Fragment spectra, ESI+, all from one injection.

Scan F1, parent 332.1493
strong (>30%): 149.0599 [C9H9O2+ from *CCOC(=O)c1ccccc1]
medium (5-30%): 105.0339 [C7H5O+ benzoyl] 150.0628
weak (<5%): 106.0371 215.0238
ID: Diethylene glycol dibenzoate, O=C(OCCOCCOC(=O)c1ccccc1)c1ccccc1; C18H18O5, [M+NH4]+. No standard was run. (p = 0.97). tR 6 s.
Candidates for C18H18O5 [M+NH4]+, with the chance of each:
Diethylene glycol dibenzoate, O=C(OCCOCCOC(=O)c1ccccc1)c1ccccc1 0.97
none of these 0.03

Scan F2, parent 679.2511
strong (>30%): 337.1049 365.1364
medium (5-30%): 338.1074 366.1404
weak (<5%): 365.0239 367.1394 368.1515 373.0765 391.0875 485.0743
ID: No confident match or formula. tR 73 s.

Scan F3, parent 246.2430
strong (>30%): 246.2429 [C14H32NO2+ (precursor)]
medium (5-30%): 88.0766 106.0853 202.2164 [C12H28NO+ (loss of C2H4O)] 228.2310 [C14H30NO+ (loss of H2O)] 229.2334
weak (<5%): 70.0670 105.0378 197.0112
ID: Ion formula C14H32NO2+; adduct and structure open. (p = 1.00). tR 275 s.

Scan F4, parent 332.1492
strong (>30%): 149.0607 [C9H9O2+ from *CCOC(=O)c1ccccc1]
medium (5-30%): 105.0345 [C7H5O+ benzoyl] 150.0648 215.0226
weak (<5%): 149.0124 197.0147 267.0549
ID: Diethylene glycol dibenzoate, O=C(OCCOCCOC(=O)c1ccccc1)c1ccccc1; C18H18O5, [M+NH4]+. No standard was run. Likely class: Benzene and substituted derivatives. (p = 0.96). tR 439 s.
Candidates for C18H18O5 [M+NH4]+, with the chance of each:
Diethylene glycol dibenzoate, O=C(OCCOCCOC(=O)c1ccccc1)c1ccccc1 0.96
none of these 0.04

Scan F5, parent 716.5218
strong (>30%): 575.5037 [C37H67O4+ (loss of C2H8NO4P)] 576.5060
medium (5-30%): 135.1146 184.0728 [C5H15NO4P+] 251.2383 [C17H31O+] 294.2784 [C19H36NO+] 308.2909 337.1050 409.2663 438.2879 447.2897 [C23H44O6P+] 496.3246 525.3480 577.5193 [C37H69O4+ (loss of C2H6NO4P)]
ID: Ion formula C39H75NO8P+; adduct and structure open. Likely class: Glycerophospholipids. (p = 0.98). tR 541 s.

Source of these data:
Species: Homo sapiens
Mass spectrometer: maXis
Preparation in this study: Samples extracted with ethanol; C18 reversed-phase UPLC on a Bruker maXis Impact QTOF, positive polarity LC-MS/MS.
Clinical group: healthy late preterm infant
Method: C18 RP-UPLC maXis Impact positive mode
Material: feces
Repository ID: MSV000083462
